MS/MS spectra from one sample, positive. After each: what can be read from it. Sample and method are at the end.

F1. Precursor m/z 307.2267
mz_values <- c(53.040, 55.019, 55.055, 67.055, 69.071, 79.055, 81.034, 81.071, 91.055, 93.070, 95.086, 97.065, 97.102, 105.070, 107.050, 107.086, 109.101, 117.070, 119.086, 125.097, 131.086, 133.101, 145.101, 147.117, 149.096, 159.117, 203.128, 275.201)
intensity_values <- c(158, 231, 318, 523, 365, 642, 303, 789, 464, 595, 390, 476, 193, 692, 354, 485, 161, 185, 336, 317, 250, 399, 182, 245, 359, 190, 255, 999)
Composition C19H31O3+; not identified further. Estimated probability 1.00. Energy setting: 27.5.
Assigned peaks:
- m/z 53.040 C4H5+
- m/z 55.019 C3H3O+
- m/z 55.055 C4H7+
- m/z 67.055 C5H7+
- m/z 69.071 C5H9+
- m/z 79.055 C6H7+
- m/z 81.034 C5H5O+
- m/z 81.071 C6H9+
- m/z 91.055 C7H7+
- m/z 93.070 C7H9+
- m/z 95.086 C7H11+
- m/z 97.065 C6H9O+
- m/z 97.102 C7H13+
- m/z 105.070 C8H9+
- m/z 107.050 C7H7O+
- m/z 107.086 C8H11+
- m/z 109.101 C8H13+ loss of C11H18O3
- m/z 117.070 C9H9+ loss of C10H22O3
- m/z 119.086 C9H11+ loss of C10H20O3
- m/z 125.097 C8H13O+ loss of C11H18O2
- m/z 131.086 C10H11+ loss of C9H20O3
- m/z 133.101 C10H13+ loss of C9H18O3
- m/z 145.101 C11H13+ loss of C8H18O3
- m/z 147.117 C11H15+ loss of C8H16O3
- m/z 149.096 C10H13O+ loss of C9H18O2
- m/z 159.117 C12H15+ loss of C7H16O3
- m/z 275.201 C18H27O2+ loss of CH4O
Possible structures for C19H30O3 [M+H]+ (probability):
- CCC=CCC1C(=O)C=CC1CCCCCCCC(=O)OC 10%
- not listed 90%

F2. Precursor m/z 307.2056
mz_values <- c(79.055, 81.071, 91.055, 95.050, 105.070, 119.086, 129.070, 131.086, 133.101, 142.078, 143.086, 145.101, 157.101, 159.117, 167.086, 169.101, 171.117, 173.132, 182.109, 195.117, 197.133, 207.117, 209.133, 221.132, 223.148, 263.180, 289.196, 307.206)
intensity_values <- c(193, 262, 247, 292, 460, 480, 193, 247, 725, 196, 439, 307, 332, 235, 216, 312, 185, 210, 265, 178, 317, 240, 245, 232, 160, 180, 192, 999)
Tentative composition C22H27O+. Estimated probability 0.81. Energy setting: 27.5.
Assigned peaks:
- m/z 79.055 C6H7+
- m/z 81.071 C6H9+
- m/z 91.055 C7H7+
- m/z 95.050 C6H7O+
- m/z 105.070 C8H9+
- m/z 119.086 C9H11+ loss of C13H16O
- m/z 129.070 C10H9+ loss of C12H18O
- m/z 131.086 C10H11+ loss of C12H16O
- m/z 133.101 C10H13+ loss of C12H14O
- m/z 142.078 C11H10+•
- m/z 143.086 C11H11+ loss of C11H16O
- m/z 145.101 C11H13+ loss of C11H14O
- m/z 157.101 C12H13+ loss of C10H14O
- m/z 159.117 C12H15+ loss of C10H12O
- m/z 167.086 C13H11+ loss of C9H16O
- m/z 169.101 C13H13+ loss of C9H14O
- m/z 171.117 C13H15+ loss of C9H12O
- m/z 173.132 C13H17+ loss of C9H10O
- m/z 182.109 C14H14+•
- m/z 195.117 C15H15+ loss of C7H12O
- m/z 197.133 C15H17+ loss of C7H10O
- m/z 207.117 C16H15+ loss of C6H12O
- m/z 209.133 C16H17+ loss of C6H10O
- m/z 221.132 C17H17+ loss of C5H10O
- m/z 223.148 C17H19+ loss of C5H8O
- m/z 263.180 C20H23+ loss of C2H4O
- m/z 289.196 C22H25+ loss of H2O
- m/z 307.206 precursor

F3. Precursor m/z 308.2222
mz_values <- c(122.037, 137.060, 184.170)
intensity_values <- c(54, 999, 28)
[M+H]+ of Dihydrocapsaicin (C18H29NO3); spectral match. COc1cc(CNC(=O)CCCCCCC(C)C)ccc1O Ambiguous: n-vanillyldecanamide (CCCCCCCCCC(=O)NCc1ccc(O)c(OC)c1) fits too. Energy setting: 27.5.
Assigned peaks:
- m/z 137.060 C8H9O2+ loss of C10H21NO
- m/z 184.170 C11H22NO+ loss of C7H8O2

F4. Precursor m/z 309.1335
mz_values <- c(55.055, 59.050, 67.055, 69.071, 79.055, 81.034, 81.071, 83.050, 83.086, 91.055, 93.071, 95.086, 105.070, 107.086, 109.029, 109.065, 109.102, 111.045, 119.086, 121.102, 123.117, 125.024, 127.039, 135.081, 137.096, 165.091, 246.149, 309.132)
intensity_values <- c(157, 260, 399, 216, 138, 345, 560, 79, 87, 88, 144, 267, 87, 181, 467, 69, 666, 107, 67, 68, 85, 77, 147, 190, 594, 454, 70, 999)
Unassigned. Energy setting: 27.5.

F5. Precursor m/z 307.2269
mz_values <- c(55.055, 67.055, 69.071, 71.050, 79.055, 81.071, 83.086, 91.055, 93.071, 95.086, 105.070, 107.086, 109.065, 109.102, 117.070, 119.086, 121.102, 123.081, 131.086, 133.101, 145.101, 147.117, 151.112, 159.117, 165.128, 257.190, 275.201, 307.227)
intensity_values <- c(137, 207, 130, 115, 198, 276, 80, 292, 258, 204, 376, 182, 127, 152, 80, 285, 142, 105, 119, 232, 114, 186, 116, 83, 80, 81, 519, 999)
Composition C19H31O3+; not identified further. Estimated probability 1.00. Energy setting: 27.5.
Assigned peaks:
- m/z 55.055 C4H7+
- m/z 67.055 C5H7+
- m/z 69.071 C5H9+
- m/z 71.050 C4H7O+
- m/z 79.055 C6H7+
- m/z 81.071 C6H9+
- m/z 83.086 C6H11+
- m/z 91.055 C7H7+
- m/z 93.071 C7H9+
- m/z 95.086 C7H11+
- m/z 105.070 C8H9+
- m/z 107.086 C8H11+
- m/z 109.065 C7H9O+ loss of C12H22O2
- m/z 109.102 C8H13+ loss of C11H18O3
- m/z 117.070 C9H9+ loss of C10H22O3
- m/z 119.086 C9H11+ loss of C10H20O3
- m/z 121.102 C9H13+ loss of C10H18O3
- m/z 123.081 C8H11O+ loss of C11H20O2
- m/z 131.086 C10H11+ loss of C9H20O3
- m/z 133.101 C10H13+ loss of C9H18O3
- m/z 145.101 C11H13+ loss of C8H18O3
- m/z 147.117 C11H15+ loss of C8H16O3
- m/z 151.112 C10H15O+ loss of C9H16O2
- m/z 159.117 C12H15+ loss of C7H16O3
- m/z 165.128 C11H17O+ loss of C8H14O2
- m/z 257.190 C18H25O+ loss of CH6O2
- m/z 275.201 C18H27O2+ loss of CH4O
- m/z 307.227 precursor
Possible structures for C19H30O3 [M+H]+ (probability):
- CCC=CCC1C(=O)C=CC1CCCCCCCC(=O)OC 10%
- not listed 90%

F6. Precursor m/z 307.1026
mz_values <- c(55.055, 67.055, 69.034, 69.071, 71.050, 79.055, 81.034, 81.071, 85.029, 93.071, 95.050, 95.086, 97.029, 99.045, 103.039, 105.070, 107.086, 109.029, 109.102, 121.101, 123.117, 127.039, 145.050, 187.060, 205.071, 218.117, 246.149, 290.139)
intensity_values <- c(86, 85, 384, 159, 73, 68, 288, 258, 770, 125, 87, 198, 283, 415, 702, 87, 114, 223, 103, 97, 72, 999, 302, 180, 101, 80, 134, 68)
Composition C12H19O9+; not identified further. Estimated probability 1.00. Energy setting: 27.5.
Assigned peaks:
- m/z 55.055 C4H7+
- m/z 67.055 C5H7+
- m/z 69.034 C4H5O+
- m/z 69.071 C5H9+
- m/z 71.050 C4H7O+
- m/z 79.055 C6H7+
- m/z 81.034 C5H5O+
- m/z 81.071 C6H9+
- m/z 85.029 C4H5O2+
- m/z 93.071 C7H9+
- m/z 95.050 C6H7O+
- m/z 95.086 C7H11+
- m/z 97.029 C5H5O2+
- m/z 99.045 C5H7O2+
- m/z 103.039 C4H7O3+
- m/z 105.070 C8H9+
- m/z 107.086 C8H11+
- m/z 109.029 C6H5O2+ loss of C6H14O7
- m/z 109.102 C8H13+ loss of C4H6O9
- m/z 121.101 C9H13+ loss of C3H6O9
- m/z 123.117 C9H15+ loss of C3H4O9
- m/z 127.039 C6H7O3+ loss of C6H12O6
- m/z 145.050 C6H9O4+ loss of C6H10O5
- m/z 187.060 C8H11O5+ loss of C4H8O4
- m/z 205.071 C8H13O6+ loss of C4H6O3

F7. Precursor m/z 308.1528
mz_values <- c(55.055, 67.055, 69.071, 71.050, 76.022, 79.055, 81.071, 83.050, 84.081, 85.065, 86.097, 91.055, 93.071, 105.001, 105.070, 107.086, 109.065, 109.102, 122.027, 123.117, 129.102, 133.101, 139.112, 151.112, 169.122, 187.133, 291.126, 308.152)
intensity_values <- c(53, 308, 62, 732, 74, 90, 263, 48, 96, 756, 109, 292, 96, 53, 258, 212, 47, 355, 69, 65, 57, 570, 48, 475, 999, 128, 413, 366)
C13H26NO5S+; most likely C13H25NO5S as [M+H]+. No structure assigned. Class: Carboxylic acids and derivatives. Estimated probability 0.96. Energy setting: 27.5.
Assigned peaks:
- m/z 55.055 C4H7+
- m/z 67.055 C5H7+
- m/z 69.071 C5H9+
- m/z 71.050 C4H7O+
- m/z 76.022 C2H6NS+
- m/z 79.055 C6H7+
- m/z 81.071 C6H9+
- m/z 83.050 C5H7O+
- m/z 84.081 C5H10N+
- m/z 85.065 C5H9O+
- m/z 86.097 C5H12N+
- m/z 91.055 C7H7+
- m/z 93.071 C7H9+
- m/z 105.001 C3H5O2S+
- m/z 105.070 C8H9+
- m/z 107.086 C8H11+
- m/z 109.065 C7H9O+ loss of C6H17NO4S
- m/z 109.102 C8H13+ loss of C5H13NO5S
- m/z 122.027 C3H8NO2S+ loss of C10H18O3
- m/z 123.117 C9H15+ loss of C4H11NO5S
- m/z 133.101 C10H13+ loss of C3H13NO5S
- m/z 139.112 C9H15O+ loss of C4H11NO4S
- m/z 151.112 C10H15O+ loss of C3H11NO4S
- m/z 169.122 C10H17O2+ loss of C3H9NO3S
- m/z 187.133 C10H19O3+ loss of C3H7NO2S
- m/z 291.126 C13H23O5S+ loss of NH3
- m/z 308.152 precursor

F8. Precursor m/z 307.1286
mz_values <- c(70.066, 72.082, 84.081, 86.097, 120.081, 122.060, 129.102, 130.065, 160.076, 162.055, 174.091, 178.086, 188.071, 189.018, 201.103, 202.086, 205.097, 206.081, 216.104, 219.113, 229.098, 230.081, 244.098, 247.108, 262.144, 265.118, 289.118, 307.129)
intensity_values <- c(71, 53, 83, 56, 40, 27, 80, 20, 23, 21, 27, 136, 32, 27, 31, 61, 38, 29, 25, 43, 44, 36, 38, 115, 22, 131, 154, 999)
Composition C15H19N2O5+; not identified further. Estimated probability 0.98. Energy setting: 27.5.
Assigned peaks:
- m/z 70.066 C4H8N+
- m/z 72.082 C4H10N+
- m/z 84.081 C5H10N+
- m/z 86.097 C5H12N+
- m/z 120.081 C8H10N+ loss of C7H9NO5
- m/z 122.060 C7H8NO+ loss of C8H11NO4
- m/z 129.102 C6H13N2O+ loss of C9H6O4
- m/z 130.065 C9H8N+ loss of C6H11NO5
- m/z 160.076 C10H10NO+ loss of C5H9NO4
- m/z 162.055 C9H8NO2+ loss of C6H11NO3
- m/z 174.091 C11H12NO+ loss of C4H7NO4
- m/z 178.086 C10H12NO2+ loss of C5H7NO3
- m/z 188.071 C11H10NO2+ loss of C4H9NO3
- m/z 201.103 C12H13N2O+ loss of C3H6O4
- m/z 202.086 C12H12NO2+ loss of C3H7NO3
- m/z 205.097 C11H13N2O2+ loss of C4H6O3
- m/z 206.081 C11H12NO3+ loss of C4H7NO2
- m/z 216.104 C13H14NO2+ loss of C2H5NO3
- m/z 219.113 C12H15N2O2+ loss of C3H4O3
- m/z 229.098 C13H13N2O2+ loss of C2H6O3
- m/z 230.081 C13H12NO3+ loss of C2H7NO2
- m/z 244.098 C14H14NO3+ loss of CH5NO2
- m/z 247.108 C13H15N2O3+ loss of C2H4O2
- m/z 265.118 C13H17N2O4+ loss of C2H2O
- m/z 289.118 C15H17N2O4+ loss of H2O
- m/z 307.129 precursor

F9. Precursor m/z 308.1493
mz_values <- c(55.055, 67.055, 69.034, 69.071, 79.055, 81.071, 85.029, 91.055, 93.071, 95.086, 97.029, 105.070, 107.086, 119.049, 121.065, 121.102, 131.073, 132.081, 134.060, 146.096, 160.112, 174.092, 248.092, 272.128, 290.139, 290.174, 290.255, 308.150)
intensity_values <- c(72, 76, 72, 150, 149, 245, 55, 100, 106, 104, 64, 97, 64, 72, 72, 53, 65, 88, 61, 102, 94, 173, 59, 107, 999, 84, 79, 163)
C16H22NO5+; most likely C16H21NO5 as [M+H]+. No structure assigned. Estimated probability 0.84. Energy setting: 27.5.
Assigned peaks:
- m/z 55.055 C4H7+
- m/z 67.055 C5H7+
- m/z 69.034 C4H5O+
- m/z 69.071 C5H9+
- m/z 79.055 C6H7+
- m/z 81.071 C6H9+
- m/z 85.029 C4H5O2+
- m/z 91.055 C7H7+
- m/z 93.071 C7H9+
- m/z 95.086 C7H11+
- m/z 97.029 C5H5O2+
- m/z 105.070 C8H9+
- m/z 107.086 C8H11+
- m/z 119.049 C8H7O+ loss of C8H15NO4
- m/z 121.065 C8H9O+ loss of C8H13NO4
- m/z 121.102 C9H13+ loss of C7H9NO5
- m/z 132.081 C9H10N+ loss of C7H12O5
- m/z 134.060 C8H8NO+ loss of C8H14O4
- m/z 146.096 C10H12N+ loss of C6H10O5
- m/z 160.112 C11H14N+ loss of C5H8O5
- m/z 174.092 C11H12NO+ loss of C5H10O4
- m/z 248.092 C13H14NO4+ loss of C3H8O
- m/z 272.128 C16H18NO3+ loss of 2 H2O
- m/z 290.139 C16H20NO4+ loss of H2O
- m/z 308.150 precursor

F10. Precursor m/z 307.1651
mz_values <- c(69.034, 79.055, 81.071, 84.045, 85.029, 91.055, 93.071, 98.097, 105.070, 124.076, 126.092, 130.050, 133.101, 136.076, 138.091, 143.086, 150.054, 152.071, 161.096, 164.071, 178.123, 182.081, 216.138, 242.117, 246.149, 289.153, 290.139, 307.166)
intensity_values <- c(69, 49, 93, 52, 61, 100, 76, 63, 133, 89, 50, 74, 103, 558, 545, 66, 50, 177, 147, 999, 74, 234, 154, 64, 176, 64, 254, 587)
Tentative composition C16H23N2O4+. Estimated probability 0.72. Energy setting: 27.5.
Assigned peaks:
- m/z 69.034 C4H5O+
- m/z 79.055 C6H7+
- m/z 81.071 C6H9+
- m/z 84.045 C4H6NO+
- m/z 85.029 C4H5O2+
- m/z 91.055 C7H7+
- m/z 93.071 C7H9+
- m/z 98.097 C6H12N+
- m/z 105.070 C8H9+
- m/z 124.076 C7H10NO+ loss of C9H13NO3
- m/z 126.092 C7H12NO+ loss of C9H11NO3
- m/z 130.050 C5H8NO3+ loss of C11H15NO
- m/z 133.101 C10H13+ loss of C6H10N2O4
- m/z 136.076 C8H10NO+ loss of C8H13NO3
- m/z 138.091 C8H12NO+ loss of C8H11NO3
- m/z 143.086 C11H11+ loss of C5H12N2O4
- m/z 152.071 C8H10NO2+ loss of C8H13NO2
- m/z 161.096 C11H13O+ loss of C5H10N2O3
- m/z 164.071 C9H10NO2+ loss of C7H13NO2
- m/z 178.123 C11H16NO+ loss of C5H7NO3
- m/z 182.081 C9H12NO3+ loss of C7H11NO
- m/z 216.138 C14H18NO+ loss of C2H5NO3
- m/z 242.117 C15H16NO2+ loss of CH7NO2
- m/z 246.149 C15H20NO2+ loss of CH3NO2
- m/z 290.139 C16H20NO4+ loss of NH3
- m/z 307.166 precursor

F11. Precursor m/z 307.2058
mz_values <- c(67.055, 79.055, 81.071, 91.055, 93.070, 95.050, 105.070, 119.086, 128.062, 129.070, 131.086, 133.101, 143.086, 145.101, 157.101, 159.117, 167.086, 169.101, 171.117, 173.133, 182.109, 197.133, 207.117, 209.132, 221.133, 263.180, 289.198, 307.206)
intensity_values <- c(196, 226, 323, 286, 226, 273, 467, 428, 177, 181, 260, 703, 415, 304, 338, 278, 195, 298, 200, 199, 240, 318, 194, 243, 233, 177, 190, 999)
Tentative composition C22H27O+. Estimated probability 0.81. Energy setting: 27.5.
Assigned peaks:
- m/z 67.055 C5H7+
- m/z 79.055 C6H7+
- m/z 81.071 C6H9+
- m/z 91.055 C7H7+
- m/z 93.070 C7H9+
- m/z 95.050 C6H7O+
- m/z 105.070 C8H9+
- m/z 119.086 C9H11+ loss of C13H16O
- m/z 128.062 C10H8+•
- m/z 129.070 C10H9+ loss of C12H18O
- m/z 131.086 C10H11+ loss of C12H16O
- m/z 133.101 C10H13+ loss of C12H14O
- m/z 143.086 C11H11+ loss of C11H16O
- m/z 145.101 C11H13+ loss of C11H14O
- m/z 157.101 C12H13+ loss of C10H14O
- m/z 159.117 C12H15+ loss of C10H12O
- m/z 167.086 C13H11+ loss of C9H16O
- m/z 169.101 C13H13+ loss of C9H14O
- m/z 171.117 C13H15+ loss of C9H12O
- m/z 173.133 C13H17+ loss of C9H10O
- m/z 182.109 C14H14+•
- m/z 197.133 C15H17+ loss of C7H10O
- m/z 207.117 C16H15+ loss of C6H12O
- m/z 209.132 C16H17+ loss of C6H10O
- m/z 221.133 C17H17+ loss of C5H10O
- m/z 263.180 C20H23+ loss of C2H4O
- m/z 307.206 precursor

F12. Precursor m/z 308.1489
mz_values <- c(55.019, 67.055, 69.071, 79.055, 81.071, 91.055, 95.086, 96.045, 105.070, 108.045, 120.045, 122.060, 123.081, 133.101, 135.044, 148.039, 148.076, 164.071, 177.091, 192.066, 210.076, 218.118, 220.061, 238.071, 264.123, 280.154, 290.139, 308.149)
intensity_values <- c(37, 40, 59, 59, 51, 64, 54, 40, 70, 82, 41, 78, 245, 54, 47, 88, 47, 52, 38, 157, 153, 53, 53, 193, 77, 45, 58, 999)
C16H22NO5+; most likely C16H21NO5 as [M+H]+. No structure assigned. Estimated probability 0.73. Energy setting: 27.5.
Assigned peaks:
- m/z 55.019 C3H3O+
- m/z 67.055 C5H7+
- m/z 69.071 C5H9+
- m/z 79.055 C6H7+
- m/z 81.071 C6H9+
- m/z 91.055 C7H7+
- m/z 95.086 C7H11+
- m/z 96.045 C5H6NO+
- m/z 105.070 C8H9+
- m/z 108.045 C6H6NO+
- m/z 120.045 C7H6NO+ loss of C9H16O4
- m/z 122.060 C7H8NO+ loss of C9H14O4
- m/z 123.081 C8H11O+ loss of C8H11NO4
- m/z 133.101 C10H13+ loss of C6H9NO5
- m/z 135.044 C8H7O2+ loss of C8H15NO3
- m/z 148.039 C8H6NO2+ loss of C8H16O3
- m/z 148.076 C9H10NO+ loss of C7H12O4
- m/z 164.071 C9H10NO2+ loss of C7H12O3
- m/z 177.091 C11H13O2+ loss of C5H9NO3
- m/z 192.066 C10H10NO3+ loss of C6H12O2
- m/z 210.076 C10H12NO4+ loss of C6H10O
- m/z 218.118 C13H16NO2+ loss of C3H6O3
- m/z 220.061 C11H10NO4+ loss of C5H12O
- m/z 238.071 C11H12NO5+ loss of C5H10
- m/z 264.123 C14H18NO4+ loss of C2H4O
- m/z 290.139 C16H20NO4+ loss of H2O
- m/z 308.149 precursor

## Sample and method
Study organism: Sedum alfredii
Mass spectrometer: Q Exactive
Study: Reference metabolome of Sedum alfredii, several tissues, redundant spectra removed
